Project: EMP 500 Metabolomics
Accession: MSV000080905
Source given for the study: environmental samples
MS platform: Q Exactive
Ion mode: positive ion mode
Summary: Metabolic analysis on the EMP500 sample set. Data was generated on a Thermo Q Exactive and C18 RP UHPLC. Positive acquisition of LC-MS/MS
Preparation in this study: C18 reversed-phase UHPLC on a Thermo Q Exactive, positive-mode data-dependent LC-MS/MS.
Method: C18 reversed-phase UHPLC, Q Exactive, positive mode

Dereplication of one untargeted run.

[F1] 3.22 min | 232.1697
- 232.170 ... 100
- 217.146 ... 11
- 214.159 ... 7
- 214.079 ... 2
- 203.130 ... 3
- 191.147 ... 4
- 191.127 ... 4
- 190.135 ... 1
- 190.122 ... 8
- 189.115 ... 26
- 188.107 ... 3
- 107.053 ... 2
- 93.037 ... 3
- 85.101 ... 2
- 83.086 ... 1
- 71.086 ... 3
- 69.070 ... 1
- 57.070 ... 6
Composition C15H22NO+; not identified further. Confidence 0.99.
Peaks:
- 57.070 C4H9+
- 69.070 C5H9+
- 71.086 C5H11+
- 83.086 C6H11+
- 85.101 C6H13+
- 188.107 C12H14NO+ loss of C3H8
- 189.115 C12H15NO+•
- 190.122 C12H16NO+ loss of C3H6
- 203.130 C13H17NO+•
- 214.159 C15H20N+ loss of H2O
- 217.146 C14H19NO+•
- 232.170 precursor

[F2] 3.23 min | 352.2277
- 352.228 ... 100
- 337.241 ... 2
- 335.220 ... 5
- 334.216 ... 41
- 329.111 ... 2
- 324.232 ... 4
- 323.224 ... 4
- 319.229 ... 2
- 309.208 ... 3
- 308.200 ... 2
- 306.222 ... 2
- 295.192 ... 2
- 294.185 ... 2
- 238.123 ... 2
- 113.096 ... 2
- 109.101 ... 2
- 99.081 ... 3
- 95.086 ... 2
C23H30NO2+; most likely C23H29NO2 as [M+H]+. No structure assigned. Confidence 0.72.
Peaks:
- 95.086 C7H11+
- 99.081 C6H11O+
- 109.101 C8H13+
- 113.096 C7H13O+
- 238.123 C16H16NO+
- 294.185 C20H24NO+ loss of C3H6O
- 308.200 C21H26NO+ loss of C2H4O
- 324.232 C22H30NO+ loss of CO
- 334.216 C23H28NO+ loss of H2O
- 352.228 precursor

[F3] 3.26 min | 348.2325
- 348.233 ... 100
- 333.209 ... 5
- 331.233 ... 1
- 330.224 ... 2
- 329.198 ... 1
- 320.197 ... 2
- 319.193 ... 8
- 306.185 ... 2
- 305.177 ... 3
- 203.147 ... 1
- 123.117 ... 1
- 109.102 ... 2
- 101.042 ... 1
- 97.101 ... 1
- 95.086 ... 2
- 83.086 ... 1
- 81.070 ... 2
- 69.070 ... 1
Ion formula probably C24H30NO+. Confidence 0.83.
Peaks:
- 69.070 C5H9+
- 81.070 C6H9+
- 83.086 C6H11+
- 95.086 C7H11+
- 97.101 C7H13+
- 109.102 C8H13+
- 123.117 C9H15+
- 305.177 C21H23NO+•
- 306.185 C21H24NO+ loss of C3H6
- 319.193 C22H25NO+•
- 330.224 C24H28N+ loss of H2O
- 333.209 C23H27NO+•
- 348.233 precursor

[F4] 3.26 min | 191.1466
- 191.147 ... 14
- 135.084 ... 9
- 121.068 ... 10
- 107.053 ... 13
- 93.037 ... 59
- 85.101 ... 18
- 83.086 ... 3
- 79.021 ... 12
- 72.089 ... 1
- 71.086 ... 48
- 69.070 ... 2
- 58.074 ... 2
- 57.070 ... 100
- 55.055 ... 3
C10H23OS+; most likely C10H22OS as [M+H]+. No structure assigned. Confidence 0.98.
Peaks:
- 57.070 C4H9+
- 71.086 C5H11+
- 79.021 C2H7OS+
- 85.101 C6H13+
- 93.037 C3H9OS+ loss of C7H14
- 107.053 C4H11OS+ loss of C6H12
- 121.068 C5H13OS+ loss of C5H10
- 135.084 C6H15OS+ loss of C4H8
- 191.147 precursor

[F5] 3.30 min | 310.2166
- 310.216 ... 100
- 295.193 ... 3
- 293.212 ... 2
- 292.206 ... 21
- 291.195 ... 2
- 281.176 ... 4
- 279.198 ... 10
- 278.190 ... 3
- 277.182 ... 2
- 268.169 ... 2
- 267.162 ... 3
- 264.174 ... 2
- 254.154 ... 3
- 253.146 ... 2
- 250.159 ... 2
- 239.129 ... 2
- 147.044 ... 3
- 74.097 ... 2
Composition C21H28NO+; not identified further. Confidence 0.98.
Peaks:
- 74.097 C4H12N+
- 250.159 C18H20N+ loss of C3H8O
- 253.146 C17H19NO+•
- 254.154 C17H20NO+ loss of C4H8
- 264.174 C19H22N+ loss of C2H6O
- 267.162 C18H21NO+•
- 268.169 C18H22NO+ loss of C3H6
- 277.182 C20H23N+•
- 278.190 C20H24N+ loss of CH4O
- 279.198 C20H25N+•
- 292.206 C21H26N+ loss of H2O
- 295.193 C20H25NO+•
- 310.216 precursor

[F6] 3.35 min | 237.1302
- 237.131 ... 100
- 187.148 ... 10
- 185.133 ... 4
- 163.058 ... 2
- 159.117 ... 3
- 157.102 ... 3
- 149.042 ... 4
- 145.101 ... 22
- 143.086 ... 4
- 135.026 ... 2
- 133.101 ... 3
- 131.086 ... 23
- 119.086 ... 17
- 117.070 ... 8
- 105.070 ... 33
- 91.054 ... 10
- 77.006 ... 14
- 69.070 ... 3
C14H21OS+; most likely C14H20OS as [M+H]+. No structure assigned. Confidence 0.96.
Peaks:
- 69.070 C5H9+
- 77.006 C2H5OS+
- 91.054 C7H7+
- 105.070 C8H9+
- 117.070 C9H9+
- 119.086 C9H11+
- 131.086 C10H11+
- 133.101 C10H13+
- 135.026 C8H7S+
- 143.086 C11H11+ loss of C3H10OS
- 145.101 C11H13+ loss of C3H8OS
- 149.042 C9H9S+ loss of C5H12O
- 157.102 C12H13+ loss of C2H8OS
- 159.117 C12H15+ loss of C2H6OS
- 163.058 C10H11S+ loss of C4H10O
- 185.133 C14H17+ loss of H4OS
- 187.148 C14H19+ loss of H2OS
- 237.131 precursor

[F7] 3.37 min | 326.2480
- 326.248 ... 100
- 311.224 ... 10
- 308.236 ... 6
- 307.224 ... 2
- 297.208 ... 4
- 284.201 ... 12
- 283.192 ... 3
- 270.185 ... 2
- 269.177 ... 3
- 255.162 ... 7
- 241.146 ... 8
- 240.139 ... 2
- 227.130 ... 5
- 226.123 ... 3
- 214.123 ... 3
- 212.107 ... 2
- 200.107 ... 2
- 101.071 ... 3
C22H32NO+; most likely C22H31NO as [M+H]+. No structure assigned. Confidence 0.85.
Peaks:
- 200.107 C13H14NO+
- 212.107 C14H14NO+
- 214.123 C14H16NO+
- 226.123 C15H16NO+
- 227.130 C15H17NO+•
- 240.139 C16H18NO+ loss of C6H14
- 241.146 C16H19NO+•
- 255.162 C17H21NO+•
- 269.177 C18H23NO+•
- 270.185 C18H24NO+ loss of C4H8
- 283.192 C19H25NO+•
- 284.201 C19H26NO+ loss of C3H6
- 297.208 C20H27NO+•
- 308.236 C22H30N+ loss of H2O
- 311.224 C21H29NO+•
- 326.248 precursor

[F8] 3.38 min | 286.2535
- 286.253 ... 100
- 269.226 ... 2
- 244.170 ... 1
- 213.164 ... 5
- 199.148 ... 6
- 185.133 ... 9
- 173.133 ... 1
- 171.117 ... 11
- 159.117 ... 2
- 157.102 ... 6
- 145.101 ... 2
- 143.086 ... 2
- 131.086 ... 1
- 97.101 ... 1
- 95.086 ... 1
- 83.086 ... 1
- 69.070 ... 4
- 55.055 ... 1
Composition C20H32N+; not identified further. Confidence 1.00.
Peaks:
- 55.055 C4H7+
- 69.070 C5H9+
- 83.086 C6H11+
- 95.086 C7H11+
- 97.101 C7H13+
- 131.086 C10H11+
- 143.086 C11H11+
- 145.101 C11H13+
- 157.102 C12H13+
- 159.117 C12H15+
- 171.117 C13H15+
- 173.133 C13H17+
- 185.133 C14H17+
- 199.148 C15H19+ loss of C5H13N
- 213.164 C16H21+ loss of C4H11N
- 269.226 C20H29+ loss of NH3
- 286.253 precursor

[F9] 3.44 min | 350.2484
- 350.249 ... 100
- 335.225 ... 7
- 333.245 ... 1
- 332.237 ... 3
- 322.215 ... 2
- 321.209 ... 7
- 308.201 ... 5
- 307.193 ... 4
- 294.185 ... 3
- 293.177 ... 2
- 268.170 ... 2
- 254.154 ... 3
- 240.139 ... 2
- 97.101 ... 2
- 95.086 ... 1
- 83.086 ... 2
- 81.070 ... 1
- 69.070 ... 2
Ion formula probably C24H32NO+. Confidence 0.84.
Peaks:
- 69.070 C5H9+
- 81.070 C6H9+
- 83.086 C6H11+
- 95.086 C7H11+
- 97.101 C7H13+
- 240.139 C16H18NO+
- 254.154 C17H20NO+ loss of C7H12
- 268.170 C18H22NO+ loss of C6H10
- 293.177 C20H23NO+•
- 294.185 C20H24NO+ loss of C4H8
- 307.193 C21H25NO+•
- 308.201 C21H26NO+ loss of C3H6
- 321.209 C22H27NO+•
- 332.237 C24H30N+ loss of H2O
- 333.245 C24H31N+•
- 335.225 C23H29NO+•
- 350.249 precursor

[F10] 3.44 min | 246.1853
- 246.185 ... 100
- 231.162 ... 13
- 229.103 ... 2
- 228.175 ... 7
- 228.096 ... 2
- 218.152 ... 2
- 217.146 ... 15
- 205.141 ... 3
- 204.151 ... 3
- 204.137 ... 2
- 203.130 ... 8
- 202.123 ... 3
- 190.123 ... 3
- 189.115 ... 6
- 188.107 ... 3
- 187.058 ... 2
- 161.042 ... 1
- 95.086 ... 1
Composition C16H24NO+; not identified further. Confidence 0.99.
Peaks:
- 95.086 C7H11+
- 188.107 C12H14NO+ loss of C4H10
- 189.115 C12H15NO+•
- 190.123 C12H16NO+ loss of C4H8
- 202.123 C13H16NO+ loss of C3H8
- 203.130 C13H17NO+•
- 204.151 C14H20O+•
- 217.146 C14H19NO+•
- 228.175 C16H22N+ loss of H2O
- 231.162 C15H21NO+•
- 246.185 precursor

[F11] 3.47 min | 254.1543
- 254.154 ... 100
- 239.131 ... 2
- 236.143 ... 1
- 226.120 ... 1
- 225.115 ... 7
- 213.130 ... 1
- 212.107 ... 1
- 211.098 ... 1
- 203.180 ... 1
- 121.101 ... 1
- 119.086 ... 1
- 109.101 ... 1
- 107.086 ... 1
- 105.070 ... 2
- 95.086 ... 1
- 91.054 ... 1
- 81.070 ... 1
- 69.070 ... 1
Composition C17H20NO+; not identified further. Confidence 0.96.
Peaks:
- 69.070 C5H9+
- 81.070 C6H9+
- 91.054 C7H7+
- 95.086 C7H11+
- 105.070 C8H9+
- 107.086 C8H11+
- 109.101 C8H13+
- 119.086 C9H11+
- 121.101 C9H13+
- 211.098 C14H13NO+•
- 212.107 C14H14NO+ loss of C3H6
- 225.115 C15H15NO+•
- 236.143 C17H18N+ loss of H2O
- 239.131 C16H17NO+•
- 254.154 precursor

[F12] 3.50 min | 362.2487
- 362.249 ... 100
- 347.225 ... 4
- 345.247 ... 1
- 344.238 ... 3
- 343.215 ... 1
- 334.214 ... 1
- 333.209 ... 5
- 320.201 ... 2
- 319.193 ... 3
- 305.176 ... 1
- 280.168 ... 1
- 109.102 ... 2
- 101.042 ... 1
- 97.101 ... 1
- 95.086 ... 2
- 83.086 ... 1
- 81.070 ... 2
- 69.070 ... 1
Ion formula probably C25H32NO+. Confidence 0.84.
Peaks:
- 69.070 C5H9+
- 81.070 C6H9+
- 83.086 C6H11+
- 95.086 C7H11+
- 97.101 C7H13+
- 109.102 C8H13+
- 280.168 C19H22NO+ loss of C6H10
- 305.176 C21H23NO+•
- 319.193 C22H25NO+•
- 320.201 C22H26NO+ loss of C3H6
- 333.209 C23H27NO+•
- 344.238 C25H30N+ loss of H2O
- 345.247 C25H31N+•
- 347.225 C24H29NO+•
- 362.249 precursor

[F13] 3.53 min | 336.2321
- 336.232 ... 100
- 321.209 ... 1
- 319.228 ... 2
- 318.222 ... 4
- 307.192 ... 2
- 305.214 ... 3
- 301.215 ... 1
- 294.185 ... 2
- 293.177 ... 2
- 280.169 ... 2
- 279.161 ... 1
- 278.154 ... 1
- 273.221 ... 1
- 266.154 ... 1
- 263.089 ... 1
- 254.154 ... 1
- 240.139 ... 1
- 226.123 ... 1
Composition C23H30NO+; not identified further. Confidence 0.99.
Peaks:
- 226.123 C15H16NO+
- 240.139 C16H18NO+ loss of C7H12
- 254.154 C17H20NO+ loss of C6H10
- 266.154 C18H20NO+ loss of C5H10
- 278.154 C19H20NO+ loss of C4H10
- 279.161 C19H21NO+•
- 280.169 C19H22NO+ loss of C4H8
- 293.177 C20H23NO+•
- 294.185 C20H24NO+ loss of C3H6
- 305.214 C22H27N+•
- 307.192 C21H25NO+•
- 318.222 C23H28N+ loss of H2O
- 319.228 C23H29N+•
- 321.209 C22H27NO+•
- 336.232 precursor

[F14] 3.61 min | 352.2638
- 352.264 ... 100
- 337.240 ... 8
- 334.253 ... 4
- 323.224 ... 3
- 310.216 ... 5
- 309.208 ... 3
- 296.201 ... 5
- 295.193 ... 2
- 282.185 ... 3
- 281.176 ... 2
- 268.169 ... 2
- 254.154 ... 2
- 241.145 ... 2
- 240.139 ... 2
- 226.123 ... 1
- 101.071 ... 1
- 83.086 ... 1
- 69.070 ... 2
Ion formula probably C24H34NO+. Confidence 0.82.
Peaks:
- 69.070 C5H9+
- 83.086 C6H11+
- 226.123 C15H16NO+
- 240.139 C16H18NO+
- 254.154 C17H20NO+ loss of C7H14
- 268.169 C18H22NO+ loss of C6H12
- 281.176 C19H23NO+•
- 282.185 C19H24NO+ loss of C5H10
- 295.193 C20H25NO+•
- 296.201 C20H26NO+ loss of C4H8
- 309.208 C21H27NO+•
- 310.216 C21H28NO+ loss of C3H6
- 323.224 C22H29NO+•
- 334.253 C24H32N+ loss of H2O
- 337.240 C23H31NO+•
- 352.264 precursor

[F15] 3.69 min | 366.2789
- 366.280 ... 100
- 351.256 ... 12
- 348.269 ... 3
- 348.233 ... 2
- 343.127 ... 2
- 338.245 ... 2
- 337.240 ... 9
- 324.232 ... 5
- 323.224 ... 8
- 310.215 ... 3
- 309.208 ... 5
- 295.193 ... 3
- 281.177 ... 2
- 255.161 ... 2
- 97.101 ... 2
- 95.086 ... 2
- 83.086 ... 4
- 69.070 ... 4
C25H36NO+; most likely C25H35NO as [M+H]+. No structure assigned. Confidence 0.70.
Peaks:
- 69.070 C5H9+
- 83.086 C6H11+
- 95.086 C7H11+
- 97.101 C7H13+
- 255.161 C17H21NO+•
- 281.177 C19H23NO+•
- 295.193 C20H25NO+•
- 309.208 C21H27NO+•
- 310.215 C21H28NO+ loss of C4H8
- 323.224 C22H29NO+•
- 324.232 C22H30NO+ loss of C3H6
- 337.240 C23H31NO+•
- 348.269 C25H34N+ loss of H2O
- 351.256 C24H33NO+•
- 366.280 precursor

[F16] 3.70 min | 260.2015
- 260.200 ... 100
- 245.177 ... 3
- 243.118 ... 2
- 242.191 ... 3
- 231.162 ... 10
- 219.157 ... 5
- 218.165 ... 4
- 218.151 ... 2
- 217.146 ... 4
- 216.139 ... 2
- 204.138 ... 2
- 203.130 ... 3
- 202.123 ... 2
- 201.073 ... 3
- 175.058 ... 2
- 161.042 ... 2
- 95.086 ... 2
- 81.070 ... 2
Composition C17H26NO+; not identified further. Confidence 0.96.
Peaks:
- 81.070 C6H9+
- 95.086 C7H11+
- 202.123 C13H16NO+ loss of C4H10
- 203.130 C13H17NO+•
- 204.138 C13H18NO+ loss of C4H8
- 216.139 C14H18NO+ loss of C3H8
- 217.146 C14H19NO+•
- 218.165 C15H22O+•
- 231.162 C15H21NO+•
- 242.191 C17H24N+ loss of H2O
- 245.177 C16H23NO+•
- 260.200 precursor

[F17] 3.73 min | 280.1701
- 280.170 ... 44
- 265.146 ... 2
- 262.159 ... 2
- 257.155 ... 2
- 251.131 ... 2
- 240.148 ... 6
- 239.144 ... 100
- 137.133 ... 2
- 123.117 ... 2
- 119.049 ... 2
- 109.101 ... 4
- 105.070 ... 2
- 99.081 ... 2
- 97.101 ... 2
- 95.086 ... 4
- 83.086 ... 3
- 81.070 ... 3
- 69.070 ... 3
Ion formula probably C19H22NO+. Confidence 0.80.
Peaks:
- 95.086 C7H11+
- 239.144 C17H19O+ loss of C2H3N
- 280.170 precursor

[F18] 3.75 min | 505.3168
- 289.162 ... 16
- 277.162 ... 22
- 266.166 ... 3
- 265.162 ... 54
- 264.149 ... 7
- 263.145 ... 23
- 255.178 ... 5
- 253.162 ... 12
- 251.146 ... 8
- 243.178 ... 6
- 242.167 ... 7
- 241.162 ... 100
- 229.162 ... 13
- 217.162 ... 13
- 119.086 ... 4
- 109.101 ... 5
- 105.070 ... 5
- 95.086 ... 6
No annotation.

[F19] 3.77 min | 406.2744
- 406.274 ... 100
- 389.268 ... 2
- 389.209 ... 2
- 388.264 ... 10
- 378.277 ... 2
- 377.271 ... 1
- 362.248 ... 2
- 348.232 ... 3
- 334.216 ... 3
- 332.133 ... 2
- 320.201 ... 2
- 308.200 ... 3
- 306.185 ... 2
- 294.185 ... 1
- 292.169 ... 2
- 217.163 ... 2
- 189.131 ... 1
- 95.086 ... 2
Ion formula probably C27H36NO2+. Confidence 0.80.
Peaks:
- 95.086 C7H11+
- 292.169 C20H22NO+
- 294.185 C20H24NO+
- 306.185 C21H24NO+
- 308.200 C21H26NO+ loss of C6H10O
- 320.201 C22H26NO+ loss of C5H10O
- 334.216 C23H28NO+ loss of C4H8O
- 348.232 C24H30NO+ loss of C3H6O
- 362.248 C25H32NO+ loss of C2H4O
- 377.271 C26H35NO+•
- 378.277 C26H36NO+ loss of CO
- 388.264 C27H34NO+ loss of H2O
- 406.274 precursor

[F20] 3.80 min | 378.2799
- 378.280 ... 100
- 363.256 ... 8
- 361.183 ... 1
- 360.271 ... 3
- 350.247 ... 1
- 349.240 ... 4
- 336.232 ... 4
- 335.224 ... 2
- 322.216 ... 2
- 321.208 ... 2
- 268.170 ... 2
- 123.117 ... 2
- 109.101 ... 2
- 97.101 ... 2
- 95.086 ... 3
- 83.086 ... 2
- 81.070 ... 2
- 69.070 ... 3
The ion is best explained as C26H36NO+.
Peaks:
- 69.070 C5H9+
- 81.070 C6H9+
- 83.086 C6H11+
- 95.086 C7H11+
- 97.101 C7H13+
- 109.101 C8H13+
- 123.117 C9H15+
- 268.170 C18H22NO+
- 321.208 C22H27NO+•
- 322.216 C22H28NO+ loss of C4H8
- 335.224 C23H29NO+•
- 336.232 C23H30NO+ loss of C3H6
- 349.240 C24H31NO+•
- 350.247 C24H32NO+ loss of C2H4
- 360.271 C26H34N+ loss of H2O
- 363.256 C25H33NO+•
- 378.280 precursor
